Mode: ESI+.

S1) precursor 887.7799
large [10-100%]: m/z 102.1285 [C6H16N+]	81.0707 [C6H9+]	589.5211	95.0863 [C7H11+]	91.9293	67.0552 [C5H7+]	590.5259	109.1017 [C8H13+]	69.0706 [C5H9+]	83.0862 [C6H11+]
small [0-10%]: m/z 599.5069	79.0549 [C6H7+]	123.1175 [C9H15+]	97.1020 [C7H13+]	135.1171 [C10H15+]	600.5148	601.5178 [C34H69N2O6+]	121.1016 [C9H13+]	71.0863 [C5H11+]	103.1317	93.0705	96.0898	576.5076	94.0736
Call: The ion is C55H103N2O6+. This ion alone may not settle the call. (p = 0.93). RT = 976 s

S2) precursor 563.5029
large [10-100%]: m/z 563.5051 [precursor]	95.0863 [C7H11+]	81.0708 [C6H9+]	57.0709 [C4H9+]	69.0708 [C5H9+]	102.1286	71.0864 [C5H11+]	67.0551 [C5H7+]	83.0864 [C6H11+]	109.1017 [C8H13+]	97.1020 [C7H13+]
small [0-10%]: m/z 85.1021 [C6H13+]	91.9294	55.0553 [C4H7+]	121.1019 [C9H13+]	93.0707 [C7H9+]	135.1174 [C10H15+]	88.1128	123.1173 [C9H15+]	79.0550 [C6H7+]	107.0865 [C8H11+]	59.0612	137.1332 [C10H17+]	111.1172 [C8H15+]	251.2365	149.1329 [C11H17+]	239.2390 [C16H31O+]	97.0654 [C6H9O+]	99.0811	116.1441	96.0901	225.2210	85.0655	103.1316	53.0030
Call: The ion is C36H67O4+. Class: Glycerolipids. (p = 0.99). RT = 998 s

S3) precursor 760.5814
large [10-100%]: m/z 184.0740	86.0973 [C5H12N+]	125.0004 [C2H6O4P+]
small [0-10%]: m/z 760.5872 [precursor]	185.0777	60.0816	299.0628	91.0579	167.0566	367.3362
Call: The ion is C42H83NO8P+. Class: Glycerophospholipids. (p = 0.99). RT = 1003 s

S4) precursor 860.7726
large [10-100%]: m/z 577.5212	81.0707 [C6H9+]	95.0863 [C7H11+]	578.5220 [C36H68NO4+]	603.5362 [C37H72NaO4+]	67.0552 [C5H7+]	83.0865 [C6H11+]	69.0708 [C5H9+]	604.5383	109.1019 [C8H13+]	71.0864 [C5H11+]	860.7763 [precursor]	97.1019 [C7H13+]	121.1017 [C9H13+]	85.1020 [C6H13+]	135.1170 [C10H15+]	107.0862 [C8H11+]	93.0705 [C7H9+]	79.0549 [C6H7+]	91.9309	579.5317 [C35H72NaO4+]	265.2540
small [0-10%]: m/z 149.1324	605.5446	111.1174 [C8H15+]	123.1171 [C9H15+]	580.5442	313.2737 [C19H37O3+]	96.0898	247.2415	82.0741	137.1330	576.5038	619.6447	441.6517	562.2339
Call: The ion is C52H103NNaO6+. This ion alone may not settle the call. (p = 0.93). RT = 1009 s

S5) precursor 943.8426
large [10-100%]: m/z 88.1129 [C5H14N+]	91.9313	81.0705 [C6H9+]	95.0861 [C7H11+]	67.0551 [C5H7+]	69.0708 [C5H9+]	83.0865 [C6H11+]	90.9773
small [0-10%]: m/z 109.1018 [C8H13+]	135.1173 [C10H15+]	603.5339 [C34H71N2O6+]	123.1169 [C9H15+]	84.9121	93.0705 [C7H9+]	645.5836	643.5708	158.9639	97.1019 [C7H13+]	865.8173 [C57H105N2O3+ (C2H6O3 lost)]	184.0750	605.5359	368.3611	197.1817	122.1052	356.7364	457.5474	408.0018	175.0587	104.0141
Call: The ion is C59H111N2O6+. This ion alone may not settle the call. (p = 0.97). RT = 1016 s

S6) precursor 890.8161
large [10-100%]: m/z 591.5372 [C38H71O4+]	95.0864 [C7H11+]	81.0708 [C6H9+]	577.5216 [C37H69O4+]	617.5528 [C40H73O4+]	69.0708 [C5H9+]	83.0864 [C6H11+]	603.5370 [C39H71O4+]	67.0552 [C5H7+]	109.1020 [C8H13+]	71.0865 [C5H11+]	97.1021 [C7H13+]	592.5389	589.5203 [C38H69O4+]	121.1018 [C9H13+]	135.1175 [C10H15+]	593.5536 [C38H73O4+]	85.1021 [C6H13+]	93.0706 [C7H9+]	123.1175 [C9H15+]	107.0863 [C8H11+]	605.5536 [C39H73O4+]	91.9318	618.5552	79.0550 [C6H7+]	604.5392
small [0-10%]: m/z 111.1173 [C8H15+]	578.5208 [C36H68NO4+]	149.1331 [C11H17+]	265.2538 [C18H33O+]	590.5255	575.5045	594.5471	247.2454	163.1491	264.2689
Call: The ion is C56H108NO6+. Class: Glycerolipids. (p = 1.00). RT = 1023 s

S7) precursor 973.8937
large [10-100%]: m/z 88.1129 [C5H14N+]	84.9122	91.9309	102.1286 [C6H16N+]	95.0860 [C7H11+]	81.0707 [C6H9+]
small [0-10%]: m/z 674.6140 [C43H80NO4+]	673.6116 [C39H81N2O6+]	675.6183	603.5342	121.1018 [C9H13+]	601.5158 [C34H69N2O6+]	528.3218	109.1015 [C8H13+]	746.9803	83.0862 [C6H11+]	836.3743	193.9100	139.0630
Call: The ion is C61H117N2O6+. This ion alone may not settle the call. (p = 0.93). RT = 1042 s

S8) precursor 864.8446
large [10-100%]: m/z 565.5583 [C37H73O3+]	591.5740 [C39H75O3+]	71.0864 [C5H11+]	85.1019 [C6H13+]	91.9294	69.0707 [C5H9+]	95.0861 [C7H11+]	566.5559 [C36H72NO3+]	563.5378	592.5729 [C38H74NO3+]	577.5205	97.1019 [C7H13+]	83.0863 [C6H11+]
small [0-10%]: m/z 90.9772	67.0550 [C5H7+]	81.0708 [C6H9+]	158.9650	702.9891	159.1158	117.0117	553.4872 [C34H65O5+]	88.1131	109.1020 [C8H13+]	82.9456	340.3066	144.9533	167.7923	68.0143	111.1178 [C8H15+]
Call: The ion is C55H110NO5+. Class: Glycerolipids. (p = 0.99). RT = 1052 s

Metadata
Species: Homo sapiens
Acquired on: Q-Exactive
Preparation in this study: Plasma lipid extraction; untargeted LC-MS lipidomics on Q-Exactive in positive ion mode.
Material: plasma
Clinical group: normal control
Method: positive mode LC-MS, Q-Exactive
Project: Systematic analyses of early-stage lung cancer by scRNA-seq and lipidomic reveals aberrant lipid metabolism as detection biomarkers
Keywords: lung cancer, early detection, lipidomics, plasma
